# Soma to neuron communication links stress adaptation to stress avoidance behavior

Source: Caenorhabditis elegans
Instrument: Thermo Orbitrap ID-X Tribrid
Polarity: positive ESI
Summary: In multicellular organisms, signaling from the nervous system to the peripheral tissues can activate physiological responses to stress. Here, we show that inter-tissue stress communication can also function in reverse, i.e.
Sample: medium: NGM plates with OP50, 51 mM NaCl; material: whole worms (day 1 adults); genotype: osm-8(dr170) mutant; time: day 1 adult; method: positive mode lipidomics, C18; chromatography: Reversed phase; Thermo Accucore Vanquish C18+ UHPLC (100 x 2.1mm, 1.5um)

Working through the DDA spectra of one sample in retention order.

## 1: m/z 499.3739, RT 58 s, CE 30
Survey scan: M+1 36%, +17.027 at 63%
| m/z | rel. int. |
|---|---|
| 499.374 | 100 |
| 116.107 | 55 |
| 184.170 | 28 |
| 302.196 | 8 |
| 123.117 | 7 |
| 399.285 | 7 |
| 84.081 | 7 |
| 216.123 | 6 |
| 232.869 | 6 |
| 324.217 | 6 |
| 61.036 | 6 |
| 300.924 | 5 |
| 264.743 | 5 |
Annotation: Likely formula C27H50N2O6 ([M+H]+, ion C27H51N2O6+). Confidence 0.90.
Assigned peaks: 84.081 C5H10N+ | 116.107 C6H14NO+ | 123.117 C9H15+ | 216.123 C10H18NO4+ | 302.196 C15H28NO5+ loss of C12H23NO | 324.217 C18H30NO4+ loss of C9H21NO2 | 399.285 C21H39N2O5+ loss of C6H12O | 499.374 C27H51N2O6+ precursor

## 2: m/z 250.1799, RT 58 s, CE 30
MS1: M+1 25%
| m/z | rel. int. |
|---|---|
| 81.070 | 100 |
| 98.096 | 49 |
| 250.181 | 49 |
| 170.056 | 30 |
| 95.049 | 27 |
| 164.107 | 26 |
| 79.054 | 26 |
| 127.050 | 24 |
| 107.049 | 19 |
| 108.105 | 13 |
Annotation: Likely formula C15H23NO2 ([M+H]+, ion C15H24NO2+). Likely class: Phenol ethers. Confidence 0.98.
Assigned peaks: 79.054 C6H7+ loss of C9H17NO2 | 81.070 C6H9+ loss of C9H15NO2 | 95.049 C6H7O+ loss of C9H17NO | 98.096 C6H12N+ loss of C9H12O2 | 107.049 C7H7O+ loss of C8H17NO | 164.107 C10H14NO+ loss of C5H10O | 250.181 C15H24NO2+ precursor

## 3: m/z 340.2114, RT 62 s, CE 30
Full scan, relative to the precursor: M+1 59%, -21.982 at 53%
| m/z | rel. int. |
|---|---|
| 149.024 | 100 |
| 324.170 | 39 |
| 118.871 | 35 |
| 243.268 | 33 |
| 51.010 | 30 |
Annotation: No annotation.

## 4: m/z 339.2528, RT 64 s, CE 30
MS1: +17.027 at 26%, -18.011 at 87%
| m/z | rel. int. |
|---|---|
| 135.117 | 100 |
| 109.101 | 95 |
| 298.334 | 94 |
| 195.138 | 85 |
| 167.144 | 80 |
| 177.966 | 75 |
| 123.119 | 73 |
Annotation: The ion is C20H35O4+. Confidence 0.92.
Assigned peaks: 109.101 C8H13+ | 135.117 C10H15+ | 167.144 C11H19O+ loss of C9H16O3 | 195.138 C12H19O2+ loss of C8H16O2

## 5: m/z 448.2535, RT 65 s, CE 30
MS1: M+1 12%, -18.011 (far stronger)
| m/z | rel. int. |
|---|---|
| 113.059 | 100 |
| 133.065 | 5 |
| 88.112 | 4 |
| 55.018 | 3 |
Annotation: The ion is C21H38NO9+. Another ion of the same compound would help confirm this. Confidence 0.96.
Assigned peaks: 113.059 C6H9O2+ | 133.065 C9H9O+

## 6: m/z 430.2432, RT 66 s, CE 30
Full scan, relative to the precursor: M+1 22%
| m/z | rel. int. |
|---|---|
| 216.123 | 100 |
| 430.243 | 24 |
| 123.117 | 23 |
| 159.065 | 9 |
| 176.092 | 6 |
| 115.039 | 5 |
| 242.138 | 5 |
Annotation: The ion is C21H36NO8+. Likely class: Carboxylic acids and derivatives. Confidence 0.99.
Assigned peaks: 115.039 C5H7O3+ | 123.117 C9H15+ | 159.065 C7H11O4+ | 176.092 C7H14NO4+ | 216.123 C10H18NO4+ | 242.138 C12H20NO4+ loss of C9H16O4 | 430.243 C21H36NO8+ precursor

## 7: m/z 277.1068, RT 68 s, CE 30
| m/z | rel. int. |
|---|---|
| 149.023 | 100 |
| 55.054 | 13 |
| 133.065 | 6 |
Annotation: The ion is C15H17O5+. Likely class: Benzene and substituted derivatives. Confidence 0.99.
Assigned peaks: 55.054 C4H7+ | 133.065 C9H9O+ loss of C6H8O4 | 149.023 C8H5O3+ loss of C7H12O2

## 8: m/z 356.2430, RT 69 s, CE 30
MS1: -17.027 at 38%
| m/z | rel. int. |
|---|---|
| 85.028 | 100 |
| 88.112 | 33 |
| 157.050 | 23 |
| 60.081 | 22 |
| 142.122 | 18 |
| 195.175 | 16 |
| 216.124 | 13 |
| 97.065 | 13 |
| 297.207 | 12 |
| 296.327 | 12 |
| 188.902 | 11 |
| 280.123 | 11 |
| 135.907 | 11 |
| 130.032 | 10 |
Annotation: Fragments are those of a acylcarnitine. Mass fits CAR 12:2;O, C19H33NO5, as [M+H]+.
Assigned peaks: 60.081 C3H10N+ | 85.028 C4H5O2+ | 88.112 C5H14N+ | 97.065 C6H9O+ | 142.122 C8H16NO+ | 157.050 C7H9O4+ loss of C12H25NO | 195.175 C13H23O+ loss of C6H11NO4

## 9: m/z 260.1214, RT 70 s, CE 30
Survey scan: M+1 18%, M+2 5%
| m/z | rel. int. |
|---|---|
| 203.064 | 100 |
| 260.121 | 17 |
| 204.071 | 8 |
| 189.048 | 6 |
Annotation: Level 4: C14H17N3S | [M+H]+.
Assigned peaks: 189.048 C10H9N2S+ loss of C4H9N | 203.064 C11H11N2S+ loss of C3H7N | 260.121 C14H18N3S+ precursor

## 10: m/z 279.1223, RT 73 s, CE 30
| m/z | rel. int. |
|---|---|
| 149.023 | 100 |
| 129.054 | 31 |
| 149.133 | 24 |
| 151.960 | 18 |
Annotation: The ion is C15H19O5+. Confidence 0.98.
Assigned peaks: 129.054 C6H9O3+ loss of C9H10O2 | 149.023 C8H5O3+ loss of C7H14O2 | 149.133 C11H17+ loss of C4H2O5

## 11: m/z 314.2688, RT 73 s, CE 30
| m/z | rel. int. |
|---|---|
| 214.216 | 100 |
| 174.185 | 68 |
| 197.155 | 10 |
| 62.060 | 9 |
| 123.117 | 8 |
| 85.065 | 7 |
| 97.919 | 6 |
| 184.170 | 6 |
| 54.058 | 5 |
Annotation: The ion is C18H36NO3+. Confidence 0.95.
Assigned peaks: 62.060 C2H8NO+ | 85.065 C5H9O+ | 123.117 C9H15+ loss of C9H21NO3 | 174.185 C10H24NO+ loss of C8H12O2 | 214.216 C13H28NO+ loss of C5H8O2

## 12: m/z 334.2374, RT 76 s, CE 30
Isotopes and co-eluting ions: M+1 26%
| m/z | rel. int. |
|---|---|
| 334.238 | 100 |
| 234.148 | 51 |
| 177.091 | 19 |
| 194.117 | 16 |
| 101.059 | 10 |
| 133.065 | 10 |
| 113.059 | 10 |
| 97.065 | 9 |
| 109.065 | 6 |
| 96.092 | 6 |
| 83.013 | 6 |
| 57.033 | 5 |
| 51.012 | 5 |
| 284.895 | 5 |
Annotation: Likely formula C20H31NO3 ([M+H]+, ion C20H32NO3+). Confidence 0.82.
Assigned peaks: 57.033 C3H5O+ | 83.013 C4H3O2+ | 97.065 C6H9O+ | 101.059 C5H9O2+ | 109.065 C7H9O+ | 113.059 C6H9O2+ | 133.065 C9H9O+ | 177.091 C11H13O2+ loss of C9H19NO | 194.117 C11H16NO2+ loss of C9H16O | 234.148 C14H20NO2+ loss of C6H12O | 334.238 C20H32NO3+ precursor

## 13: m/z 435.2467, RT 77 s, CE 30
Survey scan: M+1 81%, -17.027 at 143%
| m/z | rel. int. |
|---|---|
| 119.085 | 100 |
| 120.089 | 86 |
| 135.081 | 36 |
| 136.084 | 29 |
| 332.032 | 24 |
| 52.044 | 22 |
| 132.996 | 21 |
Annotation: No annotation.

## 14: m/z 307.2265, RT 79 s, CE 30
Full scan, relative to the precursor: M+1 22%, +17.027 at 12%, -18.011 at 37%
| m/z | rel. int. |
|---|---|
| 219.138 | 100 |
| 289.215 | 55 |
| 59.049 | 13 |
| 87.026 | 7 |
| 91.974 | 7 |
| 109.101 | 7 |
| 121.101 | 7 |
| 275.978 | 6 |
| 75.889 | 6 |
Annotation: The ion is C19H31O3+. Confidence 0.98.
Assigned peaks: 59.049 C3H7O+ | 109.101 C8H13+ loss of C11H18O3 | 121.101 C9H13+ loss of C10H18O3 | 219.138 C14H19O2+ loss of C5H12O | 289.215 C19H29O2+ loss of H2O

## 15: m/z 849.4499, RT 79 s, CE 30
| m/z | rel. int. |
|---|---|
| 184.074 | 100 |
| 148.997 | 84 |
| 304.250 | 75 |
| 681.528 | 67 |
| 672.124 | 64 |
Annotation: No annotation.

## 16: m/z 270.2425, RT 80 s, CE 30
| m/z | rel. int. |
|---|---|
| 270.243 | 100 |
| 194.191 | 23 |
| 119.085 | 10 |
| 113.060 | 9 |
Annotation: The ion is C16H32NO2+. Confidence 0.97.
Assigned peaks: 113.060 C6H9O2+ loss of C10H23N | 119.085 C9H11+ loss of C7H21NO2 | 194.191 C13H24N+ loss of C3H8O2 | 270.243 C16H32NO2+ precursor

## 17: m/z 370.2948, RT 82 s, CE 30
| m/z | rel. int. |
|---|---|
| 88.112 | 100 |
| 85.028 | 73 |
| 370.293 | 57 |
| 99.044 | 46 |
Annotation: The ion is C21H40NO4+. Likely class: Fatty Acyls. Confidence 0.94.
Assigned peaks: 85.028 C4H5O2+ | 88.112 C5H14N+ | 99.044 C5H7O2+ | 370.293 C21H40NO4+ precursor

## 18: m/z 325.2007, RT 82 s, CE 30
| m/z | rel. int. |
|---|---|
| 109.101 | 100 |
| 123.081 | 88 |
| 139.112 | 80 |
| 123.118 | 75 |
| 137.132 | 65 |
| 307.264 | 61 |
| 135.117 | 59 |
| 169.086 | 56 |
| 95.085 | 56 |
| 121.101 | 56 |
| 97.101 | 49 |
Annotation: The ion is C18H29O5+. Confidence 0.93.
Assigned peaks: 95.085 C7H11+ | 97.101 C7H13+ | 109.101 C8H13+ | 121.101 C9H13+ | 123.081 C8H11O+ | 123.118 C9H15+ | 135.117 C10H15+ loss of C8H14O5 | 137.132 C10H17+ loss of C8H12O5 | 139.112 C9H15O+ loss of C9H14O4 | 169.086 C9H13O3+ loss of C9H16O2
